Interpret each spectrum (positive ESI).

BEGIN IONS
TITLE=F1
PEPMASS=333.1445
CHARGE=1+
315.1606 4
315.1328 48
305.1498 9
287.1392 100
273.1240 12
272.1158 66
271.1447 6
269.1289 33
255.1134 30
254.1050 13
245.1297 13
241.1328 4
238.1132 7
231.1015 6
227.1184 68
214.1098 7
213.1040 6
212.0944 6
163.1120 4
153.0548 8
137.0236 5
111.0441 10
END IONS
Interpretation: C17H21N2O5+; most likely C17H20N2O5 as [M+H]+. No structure assigned. Confidence 0.95. tR 314 s.
Fragment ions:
111.0441 = C6H7O2+
137.0236 = C7H5O3+
153.0548 = C8H9O3+
163.1120 = C11H15O+
227.1184 = C14H15N2O+
231.1015 = C14H15O3+
245.1297 = C14H17N2O2+ (loss of C3H4O3)
254.1050 = C15H14N2O2+•
255.1134 = C15H15N2O2+ (loss of C2H6O3)
269.1289 = C16H17N2O2+ (loss of CH2O2 + H2O)
271.1447 = C16H19N2O2+ (loss of CH2O3)
272.1158 = C15H16N2O3+•
273.1240 = C15H17N2O3+ (loss of C2H4O2)
287.1392 = C16H19N2O3+ (loss of CH2O2)
305.1498 = C16H21N2O4+ (loss of CO)

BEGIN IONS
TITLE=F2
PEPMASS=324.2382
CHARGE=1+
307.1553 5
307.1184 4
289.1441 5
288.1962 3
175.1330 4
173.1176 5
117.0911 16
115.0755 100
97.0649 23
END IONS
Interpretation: C15H34NO6+; most likely C15H30O6 as [M+NH4]+. No structure assigned. Confidence 1.00. tR 323 s.
Fragment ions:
97.0649 = C6H9O+
115.0755 = C6H11O2+
117.0911 = C6H13O2+
173.1176 = C9H17O3+
175.1330 = C9H19O3+

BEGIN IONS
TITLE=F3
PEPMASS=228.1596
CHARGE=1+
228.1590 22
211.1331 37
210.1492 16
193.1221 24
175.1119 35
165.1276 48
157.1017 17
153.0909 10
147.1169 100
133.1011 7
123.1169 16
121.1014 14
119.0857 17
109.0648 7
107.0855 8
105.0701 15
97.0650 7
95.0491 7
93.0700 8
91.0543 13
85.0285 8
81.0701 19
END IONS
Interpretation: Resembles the [M+H]+ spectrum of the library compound (NC(CCCCCC(=O)O)CCCCC(=O)O, m/z 246.1700); the precursor differs by -H2O. That gives C12H22NO3+. The formula is firmer than the structure. tR 327 s.
Fragment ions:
81.0701 = C6H9+
91.0543 = C7H7+
93.0700 = C7H9+
95.0491 = C6H7O+
97.0650 = C6H9O+
105.0701 = C8H9+
107.0855 = C8H11+
109.0648 = C7H9O+
119.0857 = C9H11+
121.1014 = C9H13+
123.1169 = C9H15+
133.1011 = C10H13+ (loss of C2H9NO3)
147.1169 = C11H15+ (loss of CH7NO3)
157.1017 = C12H13+ (loss of H9NO3)
165.1276 = C11H17O+ (loss of CH5NO2)
175.1119 = C12H15O+ (loss of 2 H2O + NH3)
193.1221 = C12H17O2+ (loss of H2O + NH3)
211.1331 = C12H19O3+ (loss of NH3)
228.1590 = C12H22NO3+ (precursor)

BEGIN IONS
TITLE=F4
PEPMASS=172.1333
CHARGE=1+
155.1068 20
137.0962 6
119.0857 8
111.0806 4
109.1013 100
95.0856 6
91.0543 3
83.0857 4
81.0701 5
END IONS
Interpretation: C9H18NO2+; most likely C9H14O2 as [M+NH4]+. No structure assigned. Confidence 0.83. tR 341 s.
Fragment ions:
81.0701 = C6H9+ (loss of C3H9NO2)
83.0857 = C6H11+ (loss of C3H7NO2)
95.0856 = C7H11+ (loss of C2H7NO2)
109.1013 = C8H13+ (loss of CH5NO2)
119.0857 = C9H11+ (loss of 2 H2O + NH3)
137.0962 = C9H13O+ (loss of H2O + NH3)
155.1068 = C9H15O2+ (loss of NH3)

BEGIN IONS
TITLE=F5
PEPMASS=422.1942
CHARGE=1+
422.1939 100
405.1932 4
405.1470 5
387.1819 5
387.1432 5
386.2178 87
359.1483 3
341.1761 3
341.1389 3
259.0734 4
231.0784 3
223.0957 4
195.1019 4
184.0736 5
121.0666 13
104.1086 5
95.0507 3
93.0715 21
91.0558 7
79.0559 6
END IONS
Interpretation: Unassigned. tR 346 s.

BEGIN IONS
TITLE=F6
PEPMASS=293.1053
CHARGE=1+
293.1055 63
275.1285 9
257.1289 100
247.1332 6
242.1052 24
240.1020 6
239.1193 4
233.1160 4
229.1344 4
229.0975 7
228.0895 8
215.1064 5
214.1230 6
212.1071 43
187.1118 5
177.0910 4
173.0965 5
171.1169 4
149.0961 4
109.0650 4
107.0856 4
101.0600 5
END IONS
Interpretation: C15H18ClN2O2+; most likely C15H17ClN2O2 as [M+H]+. No structure assigned. Confidence 0.74. tR 352 s.
Fragment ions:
101.0600 = C5H9O2+
107.0856 = C8H11+
149.0961 = C10H13O+
171.1169 = C13H15+
173.0965 = C12H13O+
187.1118 = C13H15O+
212.1071 = C14H14NO+ (loss of CH4ClNO)
214.1230 = C14H16NO+ (loss of CH2ClNO)
215.1064 = C14H15O2+ (loss of CH3ClN2)
229.0975 = C13H13N2O2+ (loss of C2H5Cl)
257.1289 = C15H17N2O2+ (loss of HCl)
293.1055 = C15H18ClN2O2+ (precursor)

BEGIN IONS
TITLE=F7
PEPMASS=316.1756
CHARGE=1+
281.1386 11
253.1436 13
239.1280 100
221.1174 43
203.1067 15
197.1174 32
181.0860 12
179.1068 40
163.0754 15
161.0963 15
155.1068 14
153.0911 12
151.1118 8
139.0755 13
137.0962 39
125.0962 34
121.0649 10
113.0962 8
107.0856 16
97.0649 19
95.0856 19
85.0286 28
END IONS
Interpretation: Composition C15H26NO6+; not identified further. Confidence 1.00. tR 355 s.
Fragment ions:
85.0286 = C4H5O2+
95.0856 = C7H11+
97.0649 = C6H9O+
107.0856 = C8H11+
113.0962 = C7H13O+
121.0649 = C8H9O+
125.0962 = C8H13O+
137.0962 = C9H13O+
139.0755 = C8H11O2+
151.1118 = C10H15O+
153.0911 = C9H13O2+
155.1068 = C9H15O2+
161.0963 = C11H13O+
163.0754 = C10H11O2+
179.1068 = C11H15O2+
181.0860 = C10H13O3+
197.1174 = C11H17O3+
203.1067 = C13H15O2+
221.1174 = C13H17O3+ (loss of C2H9NO3)
239.1280 = C13H19O4+ (loss of C2H7NO2)
253.1436 = C14H21O4+ (loss of CH5NO2)
281.1386 = C15H21O5+ (loss of H2O + NH3)

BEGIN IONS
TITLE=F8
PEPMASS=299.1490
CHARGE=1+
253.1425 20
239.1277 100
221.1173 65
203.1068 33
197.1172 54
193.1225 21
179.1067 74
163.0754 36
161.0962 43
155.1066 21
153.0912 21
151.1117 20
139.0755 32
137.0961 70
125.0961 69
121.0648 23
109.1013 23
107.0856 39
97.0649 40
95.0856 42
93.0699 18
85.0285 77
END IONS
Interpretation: C15H23O6+; most likely C15H22O6 as [M+H]+. No structure assigned. Confidence 0.92. tR 356 s.
Fragment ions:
85.0285 = C4H5O2+
93.0699 = C7H9+
95.0856 = C7H11+
97.0649 = C6H9O+
107.0856 = C8H11+
109.1013 = C8H13+
121.0648 = C8H9O+
125.0961 = C8H13O+
137.0961 = C9H13O+
139.0755 = C8H11O2+
151.1117 = C10H15O+
153.0912 = C9H13O2+
155.1066 = C9H15O2+
161.0962 = C11H13O+
163.0754 = C10H11O2+
179.1067 = C11H15O2+
193.1225 = C12H17O2+
197.1172 = C11H17O3+
203.1068 = C13H15O2+ (loss of C2H8O4)
221.1173 = C13H17O3+ (loss of C2H6O3)
239.1277 = C13H19O4+ (loss of C2H4O2)

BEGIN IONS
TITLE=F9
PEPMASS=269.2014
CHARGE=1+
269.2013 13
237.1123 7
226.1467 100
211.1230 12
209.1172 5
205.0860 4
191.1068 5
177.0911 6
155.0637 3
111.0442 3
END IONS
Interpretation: C18H25N2+; most likely C18H24N2 as [M+H]+. No structure assigned. Confidence 0.97. tR 378 s.
Fragment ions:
211.1230 = C14H15N2+ (loss of C4H10)
226.1467 = C15H18N2+•
269.2013 = C18H25N2+ (precursor)
Candidates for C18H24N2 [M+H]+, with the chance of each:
N-propan-2-yl-4-[4-(propan-2-ylamino)phenyl]aniline, CC(C)Nc1ccc(-c2ccc(NC(C)C)cc2)cc1: 47%
1-N-phenyl-4-N,4-N-di(propan-2-yl)benzene-1,4-diamine, CC(C)N(c1ccc(Nc2ccccc2)cc1)C(C)C: 7%
4-N-phenyl-1-N,4-N-di(propan-2-yl)benzene-1,4-diamine, CC(C)Nc1ccc(N(c2ccccc2)C(C)C)cc1: 3%
something else: 43%

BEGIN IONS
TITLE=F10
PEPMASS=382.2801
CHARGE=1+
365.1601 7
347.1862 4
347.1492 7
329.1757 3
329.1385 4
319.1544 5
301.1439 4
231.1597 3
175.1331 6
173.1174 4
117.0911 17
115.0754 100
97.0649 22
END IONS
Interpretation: C18H40NO7+; most likely C18H36O7 as [M+NH4]+. No structure assigned. Likely class: Organooxygen compounds. Confidence 0.95. tR 381 s.
Fragment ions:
97.0649 = C6H9O+
115.0754 = C6H11O2+
117.0911 = C6H13O2+
173.1174 = C9H17O3+
175.1331 = C9H19O3+
Candidates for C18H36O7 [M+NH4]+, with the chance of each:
CC(O)COC(C)COC(C)COC(C)COC(C)COCC1CO1 (in silico): 7%
CC(O)COC(C)COCC(C)OCC(C)OCC1COC(C)(C)O1: 4%
CC(=O)COCC(C)OCC(C)OCC(C)OCC(C)OCC(C)O (in silico): 3%
something else: 86%

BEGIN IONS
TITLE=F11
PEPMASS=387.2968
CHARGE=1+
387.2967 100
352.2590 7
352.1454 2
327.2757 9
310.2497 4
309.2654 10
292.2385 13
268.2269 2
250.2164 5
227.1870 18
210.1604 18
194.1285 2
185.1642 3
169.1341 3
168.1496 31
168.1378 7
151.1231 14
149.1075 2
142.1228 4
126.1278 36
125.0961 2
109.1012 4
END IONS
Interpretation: Ion C19H39N4O4+; neutral C19H38N4O4, RDBE 3; structure open. tR 382 s.
Fragment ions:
109.1012 = C8H13+
125.0961 = C8H13O+
126.1278 = C8H16N+
142.1228 = C8H16NO+
149.1075 = C9H13N2+
151.1231 = C9H15N2+
168.1378 = C10H18NO+
168.1496 = C9H18N3+
169.1341 = C9H17N2O+
185.1642 = C10H21N2O+
194.1285 = C10H16N3O+
210.1604 = C11H20N3O+
227.1870 = C11H23N4O+
250.2164 = C16H28NO+
268.2269 = C16H30NO2+
292.2385 = C17H30N3O+ (loss of C2H9NO3)
309.2654 = C17H33N4O+ (loss of C2H6O3)
310.2497 = C17H32N3O2+ (loss of C2H7NO2)
327.2757 = C17H35N4O2+ (loss of C2H4O2)
352.2590 = C19H34N3O3+ (loss of H2O + NH3)
387.2967 = C19H39N4O4+ (precursor)

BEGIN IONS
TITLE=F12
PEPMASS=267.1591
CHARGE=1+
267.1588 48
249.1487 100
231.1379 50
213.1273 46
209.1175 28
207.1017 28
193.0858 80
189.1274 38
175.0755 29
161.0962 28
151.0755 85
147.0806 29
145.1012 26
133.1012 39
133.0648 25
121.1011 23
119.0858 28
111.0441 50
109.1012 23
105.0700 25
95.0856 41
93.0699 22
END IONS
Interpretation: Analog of parthenolide (C=C1C(=O)OC2C1CCC(C)=CCCC1(C)OC21); mass difference +18.0106, +H2O. Ion formula C15H23O4+. The formula is firmer than the structure. tR 389 s.
Fragment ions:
93.0699 = C7H9+
95.0856 = C7H11+
105.0700 = C8H9+
109.1012 = C8H13+
119.0858 = C9H11+
121.1011 = C9H13+
133.0648 = C9H9O+
133.1012 = C10H13+
145.1012 = C11H13+
147.0806 = C10H11O+
151.0755 = C9H11O2+
161.0962 = C11H13O+
189.1274 = C13H17O+ (loss of C2H6O3)
193.0858 = C11H13O3+ (loss of C4H10O)
207.1017 = C12H15O3+ (loss of C3H8O)
209.1175 = C12H17O3+ (loss of C3H6O)
213.1273 = C15H17O+ (loss of 3 H2O)
231.1379 = C15H19O2+ (loss of 2 H2O)
249.1487 = C15H21O3+ (loss of H2O)
267.1588 = C15H23O4+ (precursor)

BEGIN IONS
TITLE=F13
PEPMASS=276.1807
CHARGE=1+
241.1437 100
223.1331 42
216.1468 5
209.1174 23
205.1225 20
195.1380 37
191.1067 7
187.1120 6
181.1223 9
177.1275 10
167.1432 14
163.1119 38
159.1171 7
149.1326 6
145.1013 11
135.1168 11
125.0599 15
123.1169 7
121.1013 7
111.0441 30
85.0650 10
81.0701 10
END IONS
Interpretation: Level 3: related to the [M+NH4]+ ion of 4-Oxododecanedioic acid, O=C(O)CCCCCCCC(=O)CCC(=O)O, with +CH2 (+14.0157 Da). So [M+NH4]+ of C13H22O5. The scaffold is a hypothesis. tR 392 s.
Fragment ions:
85.0650 = C5H9O+
111.0441 = C6H7O2+
121.1013 = C9H13+
123.1169 = C9H15+
125.0599 = C7H9O2+
135.1168 = C10H15+
145.1013 = C11H13+
149.1326 = C11H17+
159.1171 = C12H15+
163.1119 = C11H15O+
167.1432 = C11H19O+
177.1275 = C12H17O+ (loss of CH9NO4)
181.1223 = C11H17O2+ (loss of C2H9NO3)
187.1120 = C13H15O+ (loss of H11NO4)
191.1067 = C12H15O2+ (loss of CH11NO3)
195.1380 = C12H19O2+ (loss of CH7NO3)
205.1225 = C13H17O2+ (loss of H9NO3)
209.1174 = C12H17O3+ (loss of CH9NO2)
223.1331 = C13H19O3+ (loss of 2 H2O + NH3)
241.1437 = C13H21O4+ (loss of H2O + NH3)

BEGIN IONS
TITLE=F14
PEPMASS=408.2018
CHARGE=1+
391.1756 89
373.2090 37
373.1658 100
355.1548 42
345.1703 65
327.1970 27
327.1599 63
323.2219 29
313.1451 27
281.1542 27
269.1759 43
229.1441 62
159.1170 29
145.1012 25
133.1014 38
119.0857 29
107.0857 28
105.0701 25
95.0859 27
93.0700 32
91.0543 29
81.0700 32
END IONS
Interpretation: C21H30NO7+; most likely C21H26O7 as [M+NH4]+. No structure assigned. Confidence 0.96. tR 399 s.
Fragment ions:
81.0700 = C6H9+
91.0543 = C7H7+
93.0700 = C7H9+
95.0859 = C7H11+
105.0701 = C8H9+
107.0857 = C8H11+
119.0857 = C9H11+
133.1014 = C10H13+
145.1012 = C11H13+
159.1170 = C12H15+
229.1441 = C12H21O4+
269.1759 = C15H25O4+
281.1542 = C19H21O2+
327.1599 = C20H23O4+ (loss of CH7NO3)
345.1703 = C20H25O5+ (loss of CH5NO2)
355.1548 = C21H23O5+ (loss of 2 H2O + NH3)
373.1658 = C21H25O6+ (loss of H2O + NH3)
391.1756 = C21H27O7+ (loss of NH3)

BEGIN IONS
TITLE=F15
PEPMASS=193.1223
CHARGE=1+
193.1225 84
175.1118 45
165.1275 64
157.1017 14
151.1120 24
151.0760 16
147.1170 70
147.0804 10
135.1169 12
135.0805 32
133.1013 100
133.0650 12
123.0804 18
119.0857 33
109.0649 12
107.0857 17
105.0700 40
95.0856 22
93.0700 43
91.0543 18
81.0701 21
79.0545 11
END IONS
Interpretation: Composition C12H17O2+; not identified further. Confidence 1.00. tR 410 s.
Fragment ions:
79.0545 = C6H7+
81.0701 = C6H9+
91.0543 = C7H7+
93.0700 = C7H9+
95.0856 = C7H11+ (loss of C5H6O2)
105.0700 = C8H9+ (loss of C4H8O2)
107.0857 = C8H11+ (loss of C4H6O2)
109.0649 = C7H9O+ (loss of C5H8O)
119.0857 = C9H11+ (loss of C3H6O2)
123.0804 = C8H11O+ (loss of C4H6O)
133.0650 = C9H9O+ (loss of C3H8O)
133.1013 = C10H13+ (loss of C2H4O2)
135.0805 = C9H11O+ (loss of C3H6O)
135.1169 = C10H15+ (loss of C2H2O2)
147.0804 = C10H11O+ (loss of C2H6O)
147.1170 = C11H15+ (loss of CH2O2)
151.0760 = C9H11O2+ (loss of C3H6)
151.1120 = C10H15O+ (loss of C2H2O)
157.1017 = C12H13+ (loss of 2 H2O)
165.1275 = C11H17O+ (loss of CO)
175.1118 = C12H15O+ (loss of H2O)
193.1225 = C12H17O2+ (precursor)

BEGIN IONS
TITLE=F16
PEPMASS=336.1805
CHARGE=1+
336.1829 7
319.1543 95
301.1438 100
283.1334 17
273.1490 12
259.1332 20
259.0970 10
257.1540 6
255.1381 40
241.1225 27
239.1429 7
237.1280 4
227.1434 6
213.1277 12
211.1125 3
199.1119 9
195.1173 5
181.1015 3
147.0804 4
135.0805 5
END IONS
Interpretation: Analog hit: Psilostachyin B | C=C1C(=O)OC2C1CCC(C)=C1CCC(=O)OC12C | [M+NH4]+ | delta +56.0262 | +C3H4O. So [M+NH4]+ of C18H22O5. The scaffold is a hypothesis. tR 412 s.
Fragment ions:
135.0805 = C9H11O+
147.0804 = C10H11O+
199.1119 = C14H15O+
211.1125 = C15H15O+
213.1277 = C15H17O+
227.1434 = C16H19O+
241.1225 = C16H17O2+ (loss of C2H9NO3)
255.1381 = C17H19O2+ (loss of CH7NO3)
257.1540 = C17H21O2+ (loss of CH5NO3)
259.0970 = C15H15O4+ (loss of C3H11NO)
259.1332 = C16H19O3+ (loss of C2H7NO2)
273.1490 = C17H21O3+ (loss of CH5NO2)
283.1334 = C18H19O3+ (loss of 2 H2O + NH3)
301.1438 = C18H21O4+ (loss of H2O + NH3)
319.1543 = C18H23O5+ (loss of NH3)
336.1829 = C18H26NO5+ (precursor)

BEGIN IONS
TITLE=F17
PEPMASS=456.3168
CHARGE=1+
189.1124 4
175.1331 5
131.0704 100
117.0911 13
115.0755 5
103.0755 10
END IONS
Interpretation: C21H46NO9+; most likely C21H42O9 as [M+NH4]+. No structure assigned. Likely class: Organooxygen compounds. Confidence 0.99. tR 417 s.
Fragment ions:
103.0755 = C5H11O2+
115.0755 = C6H11O2+
117.0911 = C6H13O2+
131.0704 = C6H11O3+
175.1331 = C9H19O3+
189.1124 = C9H17O4+
Candidates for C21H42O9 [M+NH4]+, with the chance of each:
CC(O)COC(C)COC(C)COC(C)COC(C)COC(C)COC(C)C(=O)O (in silico): 19%
CC(O)COC(C)COC(C)COC(C)COC(C)COC(C)COCCC(=O)O: 8%
something else: 73%

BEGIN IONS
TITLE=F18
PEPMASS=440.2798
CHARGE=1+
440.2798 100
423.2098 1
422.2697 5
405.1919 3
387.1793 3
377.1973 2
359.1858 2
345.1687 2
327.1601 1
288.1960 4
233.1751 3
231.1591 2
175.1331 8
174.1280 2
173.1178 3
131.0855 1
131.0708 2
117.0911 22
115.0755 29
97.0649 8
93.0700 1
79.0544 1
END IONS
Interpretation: The ion is best explained as C27H38NO4+. tR 424 s.
Fragment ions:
79.0544 = C6H7+
93.0700 = C7H9+
97.0649 = C6H9O+
115.0755 = C6H11O2+
117.0911 = C6H13O2+
131.0708 = C6H11O3+
131.0855 = C10H11+
173.1178 = C9H17O3+
174.1280 = C12H16N+
175.1331 = C9H19O3+
231.1591 = C12H23O4+
233.1751 = C12H25O4+
288.1960 = C18H26NO2+
327.1601 = C20H23O4+
422.2697 = C27H36NO3+ (loss of H2O)
440.2798 = C27H38NO4+ (precursor)

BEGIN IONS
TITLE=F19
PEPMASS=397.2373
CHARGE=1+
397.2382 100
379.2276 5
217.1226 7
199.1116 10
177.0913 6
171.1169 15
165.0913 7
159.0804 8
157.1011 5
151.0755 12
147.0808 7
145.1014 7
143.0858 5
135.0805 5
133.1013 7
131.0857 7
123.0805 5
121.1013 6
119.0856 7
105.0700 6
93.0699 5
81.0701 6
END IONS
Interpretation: Composition C25H33O4+; not identified further. Likely class: Prenol lipids. Confidence 1.00. tR 425 s.
Fragment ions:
81.0701 = C6H9+
93.0699 = C7H9+
105.0700 = C8H9+
119.0856 = C9H11+
121.1013 = C9H13+
123.0805 = C8H11O+
131.0857 = C10H11+
133.1013 = C10H13+
135.0805 = C9H11O+
143.0858 = C11H11+
145.1014 = C11H13+
147.0808 = C10H11O+
151.0755 = C9H11O2+
157.1011 = C12H13+
159.0804 = C11H11O+
165.0913 = C10H13O2+
171.1169 = C13H15+
177.0913 = C11H13O2+
199.1116 = C14H15O+
217.1226 = C14H17O2+
379.2276 = C25H31O3+ (loss of H2O)
397.2382 = C25H33O4+ (precursor)

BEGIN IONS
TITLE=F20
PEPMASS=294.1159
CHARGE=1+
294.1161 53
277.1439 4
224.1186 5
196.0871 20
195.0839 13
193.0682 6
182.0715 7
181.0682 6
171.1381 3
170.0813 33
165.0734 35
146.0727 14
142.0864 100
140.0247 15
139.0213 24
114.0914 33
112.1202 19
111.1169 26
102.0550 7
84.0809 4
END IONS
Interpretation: C15H20NO3S+; most likely C15H19NO3S as [M+H]+. No structure assigned. Confidence 0.97. tR 426 s.
Fragment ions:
84.0809 = C5H10N+
102.0550 = C4H8NO2+
111.1169 = C8H15+
114.0914 = C6H12NO+
139.0213 = C7H7OS+
142.0864 = C7H12NO2+
146.0727 = C10H10O+•
165.0734 = C10H13S+
170.0813 = C8H12NO3+
181.0682 = C10H13OS+
193.0682 = C11H13OS+
195.0839 = C11H15OS+ (loss of C4H5NO2)
294.1161 = C15H20NO3S+ (precursor)

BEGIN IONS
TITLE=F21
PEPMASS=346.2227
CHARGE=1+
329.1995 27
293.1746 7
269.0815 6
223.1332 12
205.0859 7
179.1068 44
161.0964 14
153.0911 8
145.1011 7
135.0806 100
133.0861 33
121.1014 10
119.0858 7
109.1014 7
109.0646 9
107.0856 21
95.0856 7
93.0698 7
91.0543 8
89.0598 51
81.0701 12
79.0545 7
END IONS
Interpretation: Composition C17H32NO6+; not identified further. Confidence 1.00. tR 427 s.
Fragment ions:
79.0545 = C6H7+
81.0701 = C6H9+
89.0598 = C4H9O2+
91.0543 = C7H7+
93.0698 = C7H9+
95.0856 = C7H11+
107.0856 = C8H11+
109.0646 = C7H9O+
109.1014 = C8H13+
119.0858 = C9H11+
121.1014 = C9H13+
133.0861 = C6H13O3+
135.0806 = C9H11O+
145.1011 = C11H13+
153.0911 = C9H13O2+
161.0964 = C11H13O+
179.1068 = C11H15O2+
293.1746 = C17H25O4+ (loss of 2 H2O + NH3)

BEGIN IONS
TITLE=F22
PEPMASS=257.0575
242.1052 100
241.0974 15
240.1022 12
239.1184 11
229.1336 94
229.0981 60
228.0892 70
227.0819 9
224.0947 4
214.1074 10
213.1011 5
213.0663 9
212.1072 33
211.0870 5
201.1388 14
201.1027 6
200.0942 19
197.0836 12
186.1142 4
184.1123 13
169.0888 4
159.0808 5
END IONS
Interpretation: No confident match or formula. tR 429 s.

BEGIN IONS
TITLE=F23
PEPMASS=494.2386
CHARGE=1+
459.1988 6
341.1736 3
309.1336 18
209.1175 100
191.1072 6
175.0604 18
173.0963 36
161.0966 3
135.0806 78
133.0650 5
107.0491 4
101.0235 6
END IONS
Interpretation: C25H36NO9+; most likely C25H32O9 as [M+NH4]+. No structure assigned. Likely class: Benzene and substituted derivatives. Confidence 1.00. tR 433 s.
Fragment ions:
101.0235 = C4H5O3+
133.0650 = C9H9O+
135.0806 = C9H11O+
173.0963 = C12H13O+
175.0604 = C7H11O5+
191.1072 = C12H15O2+
209.1175 = C12H17O3+
309.1336 = C16H21O6+

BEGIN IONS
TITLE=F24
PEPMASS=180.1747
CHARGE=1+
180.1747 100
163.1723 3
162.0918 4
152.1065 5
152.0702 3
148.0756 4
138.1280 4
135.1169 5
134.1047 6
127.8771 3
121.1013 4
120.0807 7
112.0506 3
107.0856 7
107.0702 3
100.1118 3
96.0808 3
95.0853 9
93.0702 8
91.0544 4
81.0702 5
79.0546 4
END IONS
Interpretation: Composition C12H22N+; not identified further. Confidence 1.00. tR 435 s.
Fragment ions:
79.0546 = C6H7+
81.0702 = C6H9+ (loss of C6H13N)
91.0544 = C7H7+ (loss of C5H15N)
93.0702 = C7H9+ (loss of C5H13N)
95.0853 = C7H11+ (loss of C5H11N)
96.0808 = C6H10N+ (loss of C6H12)
100.1118 = C6H14N+ (loss of C6H8)
107.0856 = C8H11+ (loss of C4H11N)
121.1013 = C9H13+ (loss of C3H9N)
135.1169 = C10H15+ (loss of C2H7N)
138.1280 = C9H16N+ (loss of C3H6)
180.1747 = C12H22N+ (precursor)

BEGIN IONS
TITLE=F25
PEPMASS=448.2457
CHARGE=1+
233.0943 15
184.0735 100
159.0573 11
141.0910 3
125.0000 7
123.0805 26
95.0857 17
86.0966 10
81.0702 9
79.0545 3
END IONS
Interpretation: lysophosphatidylcholine; LPC 13:3; C21H38NO7P; [M+H]+. tR 437 s.
Fragment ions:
81.0702 = C6H9+
86.0966 = C5H12N+
95.0857 = C7H11+
123.0805 = C8H11O+
125.0000 = C2H6O4P+
184.0735 = C5H15NO4P+
233.0943 = C10H18O4P+

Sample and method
Source given for the study: Ocean Environmental Samples
Mass spectrometer: Q Exactive
Method: Q Exactive
Title: 220420 EcoHABMBARI0421 EnvMetabOrbi
